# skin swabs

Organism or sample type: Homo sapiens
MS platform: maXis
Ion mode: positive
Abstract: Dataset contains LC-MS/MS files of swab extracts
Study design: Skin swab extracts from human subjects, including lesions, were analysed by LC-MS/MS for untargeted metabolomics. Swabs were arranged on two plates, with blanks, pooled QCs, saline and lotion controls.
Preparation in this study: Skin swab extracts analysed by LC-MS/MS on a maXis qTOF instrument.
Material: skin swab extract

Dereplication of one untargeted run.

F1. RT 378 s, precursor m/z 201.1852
89.060 161
90.062 33
95.086 76 C7H11+
101.057 35
103.074 36 C5H11O2+
104.074 39
109.107 44
111.083 24
117.089 52 C6H13O2+
121.101 23 C9H13+
131.106 40 C7H15O2+
145.129 54
183.006 31
183.173 34 C12H23O+
201.186 999 C12H25O2+ precursor
Assignment: Ion C12H25O2+, likely [M+H]+ of C12H24O2; structure open.
Candidates for C12H24O2 [M+H]+, with the chance of each: 0.24 Dodecanoic acid, CCCCCCCCCCCC(=O)O; 0.76 other

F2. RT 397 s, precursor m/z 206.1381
102.056 204 C4H8NO2+
188.128 280 C9H18NO3+
206.138 999 C9H20NO4+ precursor
Assignment: Ion C9H20NO4+, likely [M+H]+ of C9H19NO4; structure open.

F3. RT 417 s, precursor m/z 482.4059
89.060 117
133.084 200
177.108 56
283.176 999 C12H27O7+
284.177 140
285.178 44
465.378 211 C25H53O7+
466.375 36
480.390 31
482.404 463 C25H56NO7+ precursor
Assignment: Ion C25H56NO7+, likely [M+NH4]+ of C25H52O7; structure open. Likely class: Organooxygen compounds.
Candidates for C25H52O7 [M+NH4]+, with the chance of each: 0.30 CCCCCCCCCCCCCOCCOCCOCCOCCOCCOCCO; 0.06 CCCCCCCCCCCC(C)OCCOCCOCCOCCOCCOCCO (in silico); 0.03 CCCCCCC(CCCCC)COCCOCCOCCOCCOCCOCCO; 0.61 other

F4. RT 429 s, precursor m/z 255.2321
85.099 221
95.084 129 C7H11+
97.067 125
99.080 85 C6H11O+
121.099 132 C9H13+
125.094 95 C8H13O+
153.124 194
157.120 178 C9H17O2+
163.147 130
167.146 178
181.156 168
195.179 86
195.211 115 C14H27+
219.211 605 C16H27+
220.208 109
237.221 999 C16H29O+
238.225 260
255.233 306 C16H31O2+ precursor
Assignment: The ion is C16H31O2+.

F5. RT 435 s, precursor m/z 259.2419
97.101 62 C7H13+
107.088 36
109.105 121
121.099 43 C9H13+
123.116 112 C9H15+
133.101 36 C10H13+
135.116 201 C10H15+
147.115 52 C11H15+
149.132 166 C11H17+
161.130 36
162.138 92
163.145 97
164.161 40
177.163 171 C13H21+
189.161 63
203.179 187 C15H23+
242.159 42
259.243 999 C19H31+ precursor
Assignment: The ion is C19H31+.

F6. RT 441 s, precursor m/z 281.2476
83.084 200 C6H11+
95.083 160
97.100 505 C7H13+
107.084 114 C8H11+
111.117 246 C8H15+
119.084 127 C9H11+
125.132 118 C9H17+
139.112 108 C9H15O+
139.146 112
151.113 128 C10H15O+
179.179 114 C13H23+
181.158 102 C12H21O+
189.163 109
245.227 505 C18H29+
246.231 115
263.237 999 C18H31O+
264.238 217
281.245 398 C18H33O2+ precursor
Assignment: The ion is C18H33O2+. Likely class: Fatty Acyls.

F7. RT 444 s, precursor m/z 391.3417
81.070 62 C6H9+
85.101 67 C6H13+
89.060 339
103.074 47 C5H11O2+
107.068 65
127.145 95
133.087 252
134.090 59
177.112 68
195.122 504 C8H19O5+
196.130 80
197.226 129 C14H29+
257.287 57
266.109 66
273.269 67
285.279 230 C18H37O2+
347.331 62
391.339 999 C22H47O5+ precursor
Assignment: Ion C22H47O5+, likely [M+H]+ of C22H46O5; structure open. Likely class: Organooxygen compounds.
Candidates for C22H46O5 [M+H]+, with the chance of each: 0.48 2-[2-[2-(2-tetradecoxyethoxy)ethoxy]ethoxy]ethanol, CCCCCCCCCCCCCCOCCOCCOCCOCCO; 0.52 other

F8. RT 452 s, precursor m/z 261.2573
81.071 239 C6H9+
95.085 684 C7H11+
109.100 974 C8H13+
110.099 154
111.119 218
123.118 133 C9H15+
135.138 135
137.133 984 C10H17+
149.123 241
149.140 194
163.147 380 C12H19+
163.172 243
165.161 401
167.177 228 C12H23+
179.182 211
191.178 160 C14H23+
205.194 365 C15H25+
261.256 999 C19H33+ precursor
Assignment: The ion is C19H33+.

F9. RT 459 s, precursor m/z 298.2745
81.068 53 C6H9+
99.115 90 C7H15+
109.098 67
111.120 52
125.134 52 C9H17+
137.132 56 C10H17+
149.130 52
163.130 52
201.183 52 C12H25O2+
215.192 50
237.216 51
239.236 797 C16H31O+
240.228 80
257.248 999 C16H33O2+
258.255 212
275.256 150
296.316 49
298.276 382 C18H36NO2+ precursor
Assignment: The ion is C18H36NO2+.

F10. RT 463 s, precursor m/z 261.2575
95.073 207
95.091 316
97.106 228
98.984 348
109.101 233 C8H13+
123.118 510 C9H15+
135.111 348
136.123 188
137.137 233
149.133 860 C11H17+
151.148 730 C11H19+
163.147 259 C12H19+
164.152 230
165.163 675 C12H21+
177.178 180
179.176 207
205.194 609 C15H25+
261.259 999 C19H33+ precursor
Assignment: The ion is C19H33+.

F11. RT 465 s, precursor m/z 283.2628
95.085 110 C7H11+
121.099 137 C9H13+
125.096 114 C8H13O+
135.115 200 C10H15+
139.111 237 C9H15O+
149.132 102 C11H17+
157.125 173
167.143 109 C11H19O+
171.138 158 C10H19O2+
181.158 163 C12H21O+
191.176 124
195.172 160 C13H23O+
213.183 130 C13H25O2+
247.242 573 C18H31+
248.244 204
265.252 999 C18H33O+
266.258 131
283.263 226 C18H35O2+ precursor
Assignment: The ion is C18H35O2+.

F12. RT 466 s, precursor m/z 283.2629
81.070 108 C6H9+
85.101 97 C6H13+
95.088 102
99.115 94 C7H15+
121.100 114 C9H13+
125.134 98 C9H17+
135.118 202 C10H15+
139.112 258 C9H15O+
149.133 187 C11H17+
153.129 180 C10H17O+
171.143 137
181.161 150
185.156 199
191.182 167
195.172 197 C13H23O+
247.244 656 C18H31+
265.252 999 C18H33O+
283.261 155 C18H35O2+ precursor
Assignment: The ion is C18H35O2+.

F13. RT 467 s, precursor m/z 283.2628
85.102 567 C6H13+
97.062 211
107.082 231
109.106 273
121.101 225 C9H13+
125.095 177 C8H13O+
143.107 430 C8H15O2+
149.133 280 C11H17+
157.118 179
167.152 412
171.136 205 C10H19O2+
195.177 175
226.180 196
247.242 999 C18H31+
248.247 181
265.255 672 C18H33O+
266.260 210
283.267 380
Assignment: The ion is C18H35O2+.
Candidates for C18H34O2 [M+H]+, with the chance of each: 0.07 5-tetradecyloxolan-2-one, CCCCCCCCCCCCCCC1CCC(=O)O1; 0.93 other

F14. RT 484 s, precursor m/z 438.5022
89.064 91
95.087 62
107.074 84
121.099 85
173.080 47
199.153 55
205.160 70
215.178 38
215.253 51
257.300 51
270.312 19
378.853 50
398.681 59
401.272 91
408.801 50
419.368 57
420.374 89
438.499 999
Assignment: No confident match or formula.

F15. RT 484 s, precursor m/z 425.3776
135.115 62 C10H15+
189.126 64 C13H17O+
189.161 43 C14H21+
191.180 111 C14H23+
193.199 52
203.178 55 C15H23+
205.160 79 C14H21O+
205.191 152
206.195 46
219.181 48
219.210 159 C16H27+
231.175 111 C16H23O+
245.188 89 C17H25O+
247.243 72 C18H31+
259.203 46 C18H27O+
271.210 73
407.368 80 C30H47+
425.378 999 C30H49O+ precursor
Assignment: The ion is C30H49O+.
Candidates, with the chance of each: 0.07 Betulin, C=C(C)C1CCC2(CO)CCC3(C)C(CCC4C5(C)CCC(O)C(C)(C)C5CCC43C)C12 as [M+H-H2O]+; 0.06 Uvaol, CC1CCC2(CO)CCC3(C)C(=CCC4C5(C)CCC(O)C(C)(C)C5CCC43C)C2C1C as [M+H-H2O]+; 0.04 C=C(C)C1CCCC2=CCC3(C)C(CCC4C5(C)CCC(O)C(C)(C)C5CCC43C)C21 as [M+H]+; 0.83 other

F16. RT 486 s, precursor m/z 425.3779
95.086 52 C7H11+
109.102 45 C8H13+
121.101 56 C9H13+
123.116 59 C9H15+
163.146 58 C12H19+
177.126 37 C12H17O+
191.180 42 C14H23+
193.193 44 C14H25+
203.178 40 C15H23+
205.158 35 C14H21O+
205.194 144 C15H25+
219.176 38 C15H23O+
219.210 164 C16H27+
231.173 113 C16H23O+
271.205 53 C19H27O+
407.366 55 C30H47+
408.367 43
425.377 999 C30H49O+ precursor
Assignment: The ion is C30H49O+.
